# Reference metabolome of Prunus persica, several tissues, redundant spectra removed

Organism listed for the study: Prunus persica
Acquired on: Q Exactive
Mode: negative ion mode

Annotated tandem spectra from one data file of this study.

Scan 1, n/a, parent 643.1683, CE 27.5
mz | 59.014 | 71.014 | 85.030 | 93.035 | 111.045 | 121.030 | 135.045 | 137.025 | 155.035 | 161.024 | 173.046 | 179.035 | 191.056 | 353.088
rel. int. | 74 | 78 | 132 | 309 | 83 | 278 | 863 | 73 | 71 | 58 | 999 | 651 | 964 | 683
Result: Likely formula C31H32O15 ([M-H]-, ion C31H31O15-).
Peaks:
  59.014 C2H3O2-
  71.014 C3H3O2-
  85.030 C4H5O2-
  93.035 C6H5O-
  111.045 C6H7O2-
  121.030 C7H5O2-
  135.045 C8H7O2-
  137.025 C7H5O3-
  155.035 C7H7O4-
  161.024 C9H5O3-
  173.046 C7H9O5-
  179.035 C9H7O4-
  191.056 C7H11O6-
  353.088 C16H17O9-

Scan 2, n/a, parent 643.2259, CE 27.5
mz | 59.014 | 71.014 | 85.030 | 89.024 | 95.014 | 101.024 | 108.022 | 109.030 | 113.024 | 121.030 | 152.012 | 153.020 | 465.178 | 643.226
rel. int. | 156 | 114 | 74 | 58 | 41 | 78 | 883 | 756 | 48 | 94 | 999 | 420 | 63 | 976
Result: Likely formula C29H40O16 ([M-H]-, ion C29H39O16-).
Peaks:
  59.014 C2H3O2-
  71.014 C3H3O2-
  85.030 C4H5O2-
  89.024 C3H5O3-
  95.014 C5H3O2-
  101.024 C4H5O3-
  108.022 C6H4O2-•
  109.030 C6H5O2-
  113.024 C5H5O3-
  121.030 C7H5O2-
  152.012 C7H4O4-•
  153.020 C7H5O4-
  465.178 C23H29O10-
  643.226 C29H39O16- precursor

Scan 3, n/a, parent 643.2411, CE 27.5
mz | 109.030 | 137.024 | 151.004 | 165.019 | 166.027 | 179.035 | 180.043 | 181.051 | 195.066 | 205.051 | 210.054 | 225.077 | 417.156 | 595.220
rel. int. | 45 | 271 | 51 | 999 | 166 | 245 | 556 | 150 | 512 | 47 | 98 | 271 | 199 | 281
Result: Likely formula C33H40O13 ([M-H]-, ion C33H39O13-).
Candidates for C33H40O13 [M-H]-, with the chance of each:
  COc1cc(C(O)C(CO)Oc2c(OC)cc(C3OCC4C(c5cc(OC)c(O)c(OC)c5)OCC34)cc2OC)cc(OC)c1O: 0.28
  COc1cc(C2OCC3C(c4cc(OC)c(OC(CO)C(O)c5ccc(OC)c(O)c5OC)c(OC)c4)OCC23)cc(OC)c1O: 0.12
  none of these: 0.60
Peaks:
  109.030 C6H5O2-
  137.024 C7H5O3-
  165.019 C8H5O4-
  166.027 C8H6O4-•
  179.035 C9H7O4-
  180.043 C9H8O4-•
  181.051 C9H9O4-
  195.066 C10H11O4-
  205.051 C11H9O4-
  225.077 C11H13O5-
  417.156 C22H25O8-
  595.220 C32H35O11-

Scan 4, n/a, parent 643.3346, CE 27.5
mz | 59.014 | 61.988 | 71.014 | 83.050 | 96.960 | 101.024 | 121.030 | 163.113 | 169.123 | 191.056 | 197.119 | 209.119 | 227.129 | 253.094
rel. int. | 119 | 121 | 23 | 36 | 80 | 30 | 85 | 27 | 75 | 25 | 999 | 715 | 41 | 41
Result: The ion is C32H51O13-.
Peaks:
  59.014 C2H3O2-
  121.030 C7H5O2-
  169.123 C10H17O2-
  197.119 C11H17O3-
  209.119 C12H17O3-
  227.129 C12H19O4-
  253.094 C9H17O8-

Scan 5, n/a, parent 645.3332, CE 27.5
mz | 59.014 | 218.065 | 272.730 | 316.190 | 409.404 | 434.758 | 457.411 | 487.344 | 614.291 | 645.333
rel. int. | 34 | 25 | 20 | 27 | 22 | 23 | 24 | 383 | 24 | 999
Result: Unknown.

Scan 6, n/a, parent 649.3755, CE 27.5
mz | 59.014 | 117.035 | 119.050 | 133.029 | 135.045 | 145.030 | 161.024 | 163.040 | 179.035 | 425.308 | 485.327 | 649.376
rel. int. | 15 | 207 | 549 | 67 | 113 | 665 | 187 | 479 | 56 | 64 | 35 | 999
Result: Likely formula C39H54O8 ([M-H]-, ion C39H53O8-).
Peaks:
  117.035 C8H5O-
  119.050 C8H7O-
  133.029 C8H5O2-
  135.045 C8H7O2-
  145.030 C9H5O2-
  161.024 C9H5O3-
  163.040 C9H7O3-
  179.035 C9H7O4-
  485.327 C30H45O5-
  649.376 C39H53O8- precursor

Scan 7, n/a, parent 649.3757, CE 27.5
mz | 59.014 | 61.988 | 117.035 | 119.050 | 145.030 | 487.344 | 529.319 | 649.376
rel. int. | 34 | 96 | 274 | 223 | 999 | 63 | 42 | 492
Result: Likely formula C39H54O8 ([M-H]-, ion C39H53O8-).
Peaks:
  117.035 C8H5O-
  119.050 C8H7O-
  145.030 C9H5O2-
  487.344 C30H47O5-
  529.319 C31H45O7-
  649.376 C39H53O8- precursor

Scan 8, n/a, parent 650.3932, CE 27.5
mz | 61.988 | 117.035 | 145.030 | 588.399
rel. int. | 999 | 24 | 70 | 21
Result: Not annotated.

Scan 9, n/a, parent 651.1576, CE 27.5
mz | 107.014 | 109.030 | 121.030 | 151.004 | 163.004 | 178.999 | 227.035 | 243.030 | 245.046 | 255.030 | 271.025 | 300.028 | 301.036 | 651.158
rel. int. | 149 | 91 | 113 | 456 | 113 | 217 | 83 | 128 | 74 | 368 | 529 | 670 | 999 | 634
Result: Likely formula C29H32O17 ([M-H]-, ion C29H31O17-).
Peaks:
  109.030 C6H5O2-
  121.030 C7H5O2-
  227.035 C13H7O4-
  243.030 C13H7O5-
  245.046 C13H9O5-
  300.028 C15H8O7-•
  301.036 C15H9O7-
  651.158 C29H31O17- precursor

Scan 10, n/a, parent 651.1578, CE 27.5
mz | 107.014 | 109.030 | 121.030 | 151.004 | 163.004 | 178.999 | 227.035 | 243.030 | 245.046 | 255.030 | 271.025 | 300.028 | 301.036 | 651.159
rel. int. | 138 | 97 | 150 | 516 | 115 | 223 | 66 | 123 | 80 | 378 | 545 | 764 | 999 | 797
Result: Likely formula C29H32O17 ([M-H]-, ion C29H31O17-). Class: Flavonoids.
Peaks:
  109.030 C6H5O2-
  121.030 C7H5O2-
  227.035 C13H7O4-
  243.030 C13H7O5-
  245.046 C13H9O5-
  300.028 C15H8O7-•
  301.036 C15H9O7-
  651.159 C29H31O17- precursor

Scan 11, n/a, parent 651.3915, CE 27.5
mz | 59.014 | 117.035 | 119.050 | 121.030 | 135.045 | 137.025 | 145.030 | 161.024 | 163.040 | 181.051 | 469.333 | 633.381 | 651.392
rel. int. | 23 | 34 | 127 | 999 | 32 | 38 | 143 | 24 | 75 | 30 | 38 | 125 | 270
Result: Likely formula C39H56O8 ([M-H]-, ion C39H55O8-).
Peaks:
  119.050 C8H7O-
  121.030 C7H5O2-
  145.030 C9H5O2-
  163.040 C9H7O3-
  633.381 C39H53O7-
  651.392 C39H55O8- precursor

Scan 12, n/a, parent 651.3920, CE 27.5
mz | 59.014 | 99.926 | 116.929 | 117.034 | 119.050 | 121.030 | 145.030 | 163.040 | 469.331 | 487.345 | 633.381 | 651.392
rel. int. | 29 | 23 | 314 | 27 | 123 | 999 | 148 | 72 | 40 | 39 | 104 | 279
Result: Likely formula C39H56O8 ([M-H]-, ion C39H55O8-).
Peaks:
  119.050 C8H7O-
  121.030 C7H5O2-
  145.030 C9H5O2-
  163.040 C9H7O3-
  633.381 C39H53O7-
  651.392 C39H55O8- precursor
